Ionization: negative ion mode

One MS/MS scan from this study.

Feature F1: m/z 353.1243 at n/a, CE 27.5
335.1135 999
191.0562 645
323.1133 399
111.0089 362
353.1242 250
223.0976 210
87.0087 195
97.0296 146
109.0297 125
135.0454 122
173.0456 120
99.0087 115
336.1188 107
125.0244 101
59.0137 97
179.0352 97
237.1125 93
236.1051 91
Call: Ion C17H21O8-, likely [M-H]- of C17H22O8; structure open.
